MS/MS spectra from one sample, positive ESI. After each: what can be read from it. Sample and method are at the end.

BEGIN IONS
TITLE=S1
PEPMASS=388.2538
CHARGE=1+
89.0597 100 C4H9O2+ (*CCOCCO)
133.0859 57 C6H13O3+ (*CCOCCOCCO)
177.1120 13 C8H17O4+ (*CCOCCOCCOCCO)
283.1748 4 C12H27O7+ (*OCCOCCOCCOCCOCCOCCO)
371.2268 14 C16H35O9+ (NH3 lost)
END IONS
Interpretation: Octaethylene glycol, OCCOCCOCCOCCOCCOCCOCCOCCO; C16H34O9, [M+NH4]+. No standard was run. Confidence 0.90. Eluted at 6.7 min.
Possible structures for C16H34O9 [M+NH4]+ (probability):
- 90% Octaethylene glycol, OCCOCCOCCOCCOCCOCCOCCOCCO
- 10% other

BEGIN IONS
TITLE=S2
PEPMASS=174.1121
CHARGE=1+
57.0703 5 C4H9+
72.0812 12 C4H10N+
84.9598 29
86.0594 5 C4H8NO+ (C4H8O2 lost)
86.0964 100 C5H12N+ (C3H4O3 lost)
87.0441 28 C4H7O2+ (C4H9NO lost)
87.0998 6
90.0549 15 C3H8NO2+ (C5H8O lost)
92.9495 22
100.0758 46 C5H10NO+ (C3H6O2 lost)
100.1120 8 C6H14N+ (C2H2O3 lost)
102.0550 6 C4H8NO2+ (C4H8O lost)
109.1011 6
110.1045 14
113.9634 18
114.0915 41 C6H12NO+ (C2H4O2 lost)
115.0944 6
122.0185 14
128.1069 76 C7H14NO+ (CH2O2 lost)
128.1432 28
131.1177 37
132.1013 21 C6H14NO2+ (C2H2O lost)
141.9589 6
145.1330 5
150.0138 30
156.1019 24 C8H14NO2+ (H2O lost)
159.9685 5
174.1124 32 C8H16NO3+ precursor
END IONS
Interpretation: Likely formula C8H15NO3 ([M+H]+, ion C8H16NO3+). Confidence 0.98. Eluted at 7.0 min.
Possible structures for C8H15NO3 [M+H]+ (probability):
- 21% N-acetyl-l-leucine, CC(=O)NC(CC(C)C)C(=O)O
- 4% N-Acetyl-allo-isoleucine, CCC(C)C(NC(C)=O)C(=O)O
- 75% other

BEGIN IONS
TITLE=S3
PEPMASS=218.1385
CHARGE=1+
72.0811 4 C4H10N+
82.9450 5
87.0440 5 C4H7O2+
95.0492 5 C6H7O+
100.1120 6 C6H14N+
200.1278 100 C10H18NO3+ (H2O lost)
218.1388 11 C10H20NO4+ precursor
END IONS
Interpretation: Tentative composition C10H20NO4+. Confidence 0.78. Eluted at 7.1 min.

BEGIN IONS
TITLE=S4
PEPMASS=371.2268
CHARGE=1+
73.0289 7 C3H5O2+
87.0443 5 C4H7O2+
89.0597 100 C4H9O2+ (*CCOCCO)
133.0858 58 C6H13O3+ (*CCOCCOCCO)
177.1128 10 C8H17O4+ (*CCOCCOCCOCCO)
327.2021 4 C14H31O8+ (C2H4O lost)
END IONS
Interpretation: Octaethylene glycol, OCCOCCOCCOCCOCCOCCOCCOCCO; C16H34O9, [M+H]+. No standard was run. Confidence 0.91. Eluted at 7.1 min.
Possible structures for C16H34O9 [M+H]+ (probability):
- 91% Octaethylene glycol, OCCOCCOCCOCCOCCOCCOCCOCCO
- 9% other

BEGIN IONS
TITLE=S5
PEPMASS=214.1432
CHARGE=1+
67.0546 6 C5H7+
69.0702 4 C5H9+
70.0655 4 C4H8N+
72.0811 4 C4H10N+
83.0492 4 C5H7O+
84.0809 4 C5H10N+
84.9598 7
86.0598 5 C4H8NO+
86.0965 5 C5H12N+
88.0758 17 C4H10NO+
95.0492 4 C6H7O+
98.0601 5 C5H8NO+
98.0962 6 C6H12N+
100.0756 4 C5H10NO+
112.0754 5 C6H10NO+
126.0548 25 C6H8NO2+ (C5H12O lost)
126.0907 3 C7H12NO+ (C4H8O2 lost)
128.1074 4 C7H14NO+ (C4H6O2 lost)
138.0313 4
140.1069 6 C8H14NO+ (C3H6O2 lost)
168.0658 14
168.1022 6 C9H14NO2+ (C2H6O lost)
168.1380 7 C10H18NO+ (CH2O2 lost)
176.9388 5
184.2061 6
196.0967 6
196.1327 21 C11H18NO2+ (H2O lost)
214.1436 100 C11H20NO3+ precursor
END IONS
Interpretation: The ion is C11H20NO3+. Confidence 0.99. Eluted at 7.2 min.

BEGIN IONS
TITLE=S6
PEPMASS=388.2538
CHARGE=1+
87.0441 4 C4H7O2+
89.0596 100 C4H9O2+ (*CCOCCO)
133.0857 51 C6H13O3+ (*CCOCCOCCO)
177.1119 18 C8H17O4+ (*CCOCCOCCOCCO)
184.8887 12
252.8759 5
371.2278 16 C16H35O9+ (NH3 lost)
END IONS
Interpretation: Octaethylene glycol, OCCOCCOCCOCCOCCOCCOCCOCCO; C16H34O9, [M+NH4]+. No standard was run. Confidence 0.91. Eluted at 7.2 min.
Possible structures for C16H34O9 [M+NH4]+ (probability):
- 91% Octaethylene glycol, OCCOCCOCCOCCOCCOCCOCCOCCO
- 9% other

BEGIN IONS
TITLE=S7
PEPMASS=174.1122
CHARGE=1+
57.0704 7 C4H9+
69.0703 6 C5H9+
72.0810 7 C4H10N+
83.0492 5 C5H7O+ (C3H9NO2 lost)
84.9599 13
85.0648 5 C5H9O+ (C3H7NO2 lost)
86.0602 8 C4H8NO+ (C4H8O2 lost)
86.0964 100 C5H12N+ (C3H4O3 lost)
87.0441 22 C4H7O2+ (C4H9NO lost)
87.0998 7
90.0552 8 C3H8NO2+ (C5H8O lost)
100.0756 48 C5H10NO+ (C3H6O2 lost)
100.1119 6 C6H14N+ (C2H2O3 lost)
101.0598 5 C5H9O2+ (C3H7NO lost)
111.0450 5
114.0554 5 C5H8NO2+ (C3H8O lost)
114.0912 33 C6H12NO+ (C2H4O2 lost)
118.0863 5 C5H12NO2+ (C3H4O lost)
122.0191 7
128.0707 6 C6H10NO2+ (C2H6O lost)
128.1068 66 C7H14NO+ (CH2O2 lost)
128.1435 17
131.1179 24
132.1019 15 C6H14NO2+ (C2H2O lost)
145.1337 8
150.0145 6
156.1021 23 C8H14NO2+ (H2O lost)
174.1133 22 C8H16NO3+ precursor
END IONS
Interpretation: Likely formula C8H15NO3 ([M+H]+, ion C8H16NO3+). Confidence 0.98. Eluted at 7.5 min.
Possible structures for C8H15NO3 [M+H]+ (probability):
- 30% N-acetyl-l-leucine, CC(=O)NC(CC(C)C)C(=O)O
- 7% N-Acetyl-allo-isoleucine, CCC(C)C(NC(C)=O)C(=O)O
- 4% N-acetyl-d-norleucine, CCCCC(NC(C)=O)C(=O)O
- 59% other

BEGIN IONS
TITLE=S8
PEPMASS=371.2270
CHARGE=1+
73.0286 7 C3H5O2+
89.0597 100 C4H9O2+ (*CCOCCO)
133.0858 47 C6H13O3+ (*CCOCCOCCO)
177.1122 12 C8H17O4+ (*CCOCCOCCOCCO)
184.8887 8
END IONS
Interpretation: Octaethylene glycol, OCCOCCOCCOCCOCCOCCOCCOCCO; C16H34O9, [M+H]+. No standard was run. Likely class: Organooxygen compounds. Confidence 0.90. Eluted at 7.6 min.
Possible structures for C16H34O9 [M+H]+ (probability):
- 90% Octaethylene glycol, OCCOCCOCCOCCOCCOCCOCCOCCO
- 10% other

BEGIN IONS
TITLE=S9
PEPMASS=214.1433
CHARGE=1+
70.0652 2 C4H8N+
83.0496 2 C5H7O+
86.0598 5 C4H8NO+
86.0962 4 C5H12N+
88.0755 11 C4H10NO+
95.0489 4 C6H7O+
98.0598 5 C5H8NO+
98.0962 4 C6H12N+
102.8924 3
105.0691 4 C8H9+
111.0437 5 C6H7O2+
112.0753 3 C6H10NO+
126.0547 28 C6H8NO2+ (C5H12O lost)
126.0912 3 C7H12NO+ (C4H8O2 lost)
128.1062 3 C7H14NO+ (C4H6O2 lost)
136.0753 4 C8H10NO+ (C3H10O2 lost)
140.1067 5 C8H14NO+ (C3H6O2 lost)
149.9396 3
154.0858 5 C8H12NO2+ (C3H8O lost)
168.0653 14
168.1019 4 C9H14NO2+ (C2H6O lost)
168.1382 10 C10H18NO+ (CH2O2 lost)
178.0838 3
184.2049 7
196.0966 4
196.1171 3
196.1334 15 C11H18NO2+ (H2O lost)
214.1437 100 C11H20NO3+ precursor
END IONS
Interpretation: The ion is C11H20NO3+. Confidence 0.99. Eluted at 7.7 min.

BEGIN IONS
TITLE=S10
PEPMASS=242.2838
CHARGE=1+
57.0703 42 C4H9+
71.0857 30 C5H11+
85.1012 20 C6H13+
100.1123 2 C6H14N+
106.9504 6
184.8886 8
196.1327 3
208.8817 2
212.2371 2 C14H30N+ (C2H6 lost)
214.1431 2
242.2841 100 C16H36N+ precursor
END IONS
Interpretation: The ion is C16H36N+. Likely class: Organonitrogen compounds. Confidence 1.00. Eluted at 7.8 min.

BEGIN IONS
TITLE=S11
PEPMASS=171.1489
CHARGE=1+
55.0547 4 C4H7+
62.9821 3
69.0701 7 C5H9+
72.0446 36 C3H6NO+ (C6H13N lost)
72.0810 6 C4H10N+ (C5H9NO lost)
83.0855 10 C6H11+ (C3H8N2O lost)
84.0807 10 C5H10N+ (C4H9NO lost)
86.0963 14 C5H12N+ (C4H7NO lost)
88.9527 14
89.0709 47 C3H9N2O+ (C6H10 lost)
98.0961 12 C6H12N+ (C3H7NO lost)
100.0756 4 C5H10NO+ (C4H9N lost)
100.1119 29 C6H14N+ (C3H5NO lost)
110.0596 2
112.0755 8 C6H10NO+ (C3H9N lost)
112.1120 45 C7H14N+ (C2H5NO lost)
126.0552 3
126.0915 12 C7H12NO+ (C2H7N lost)
126.1277 3 C8H16N+ (CH3NO lost)
128.0698 3
128.1067 20 C7H14NO+ (C2H5N lost)
130.0609 3
130.0861 4
142.1226 3 C8H16NO+ (CH3N lost)
148.0179 3
154.0861 11
154.1227 28 C9H16NO+ (NH3 lost)
171.1490 100 C9H19N2O+ precursor
END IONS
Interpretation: Likely formula C9H18N2O ([M+H]+, ion C9H19N2O+). Confidence 0.91. Eluted at 8.1 min.

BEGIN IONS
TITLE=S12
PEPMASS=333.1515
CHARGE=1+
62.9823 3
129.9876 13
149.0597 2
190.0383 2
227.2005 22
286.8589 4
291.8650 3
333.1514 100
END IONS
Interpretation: No annotation. Eluted at 8.4 min.

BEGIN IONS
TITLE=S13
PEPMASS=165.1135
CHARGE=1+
59.0606 5 C2H7N2+
83.0604 31 C4H7N2+ (C4H6N2 lost)
91.0538 5
107.0602 92 C6H7N2+ (C2H6N2 lost)
110.0600 6
120.0806 90
121.0645 95
122.0680 16
124.0390 8
124.0758 16
124.0867 100 C6H10N3+ (C2H3N lost)
125.0821 6
136.0758 4
138.0914 5
142.9665 22
148.0866 94 C8H10N3+ (NH3 lost)
148.1122 7
165.1135 62 C8H13N4+ precursor
END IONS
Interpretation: The ion is C8H13N4+. Confidence 1.00. Eluted at 8.5 min.

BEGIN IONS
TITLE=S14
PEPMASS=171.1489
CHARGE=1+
55.0546 3 C4H7+
60.0448 3 C2H6NO+
62.9822 7
69.0701 4 C5H9+
72.0446 33 C3H6NO+ (C6H13N lost)
72.0809 4 C4H10N+ (C5H9NO lost)
83.0855 8 C6H11+ (C3H8N2O lost)
84.0807 11 C5H10N+ (C4H9NO lost)
86.0964 25 C5H12N+ (C4H7NO lost)
89.0709 48 C3H9N2O+ (C6H10 lost)
98.0962 10 C6H12N+ (C3H7NO lost)
100.0755 7 C5H10NO+ (C4H9N lost)
100.1119 39 C6H14N+ (C3H5NO lost)
112.0755 8 C6H10NO+ (C3H9N lost)
112.1120 65 C7H14N+ (C2H5NO lost)
113.1152 3
126.0909 10 C7H12NO+ (C2H7N lost)
126.1277 3 C8H16N+ (CH3NO lost)
128.1068 26 C7H14NO+ (C2H5N lost)
130.0608 7
154.0861 10
154.1225 28 C9H16NO+ (NH3 lost)
171.1489 100 C9H19N2O+ precursor
END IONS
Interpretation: Likely formula C9H18N2O ([M+H]+, ion C9H19N2O+). Confidence 0.82. Eluted at 8.6 min.

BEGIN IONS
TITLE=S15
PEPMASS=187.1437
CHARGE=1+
84.0444 30 C4H6NO+
86.0598 8 C4H8NO+
86.0964 68 C5H12N+
88.0215 29
100.0756 6 C5H10NO+ (C4H9NO lost)
114.0905 7 C6H12NO+ (C3H7NO lost)
118.0389 6
123.9646 8
124.0394 8
126.0549 76
127.0583 14
128.1069 71 C7H14NO+ (C2H5NO lost)
140.1429 10
142.1225 37 C8H16NO+ (CH3NO lost)
142.1590 14
144.0651 15
145.1333 100 C7H17N2O+ (C2H2O lost)
146.0811 24
159.1487 7 C8H19N2O+ (CO lost)
168.1378 11
170.1179 6 C9H16NO2+ (NH3 lost)
187.1440 34 C9H19N2O2+ precursor
END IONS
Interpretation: Likely formula C9H18N2O2 ([M+H]+, ion C9H19N2O2+). Likely class: Carboxylic acids and derivatives. Confidence 0.93. Eluted at 9.3 min.
Possible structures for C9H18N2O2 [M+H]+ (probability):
- 23% N-(5-acetamidopentyl)acetamide, CC(=O)NCCCCCNC(C)=O
- 77% other

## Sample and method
Acquired on: Q Exactive
Study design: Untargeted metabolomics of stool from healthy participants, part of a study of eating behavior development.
Run type: blank
Method: C18 RP-UHPLC, Q Exactive, positive mode
Title: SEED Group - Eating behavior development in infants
Tags: Metabolomics
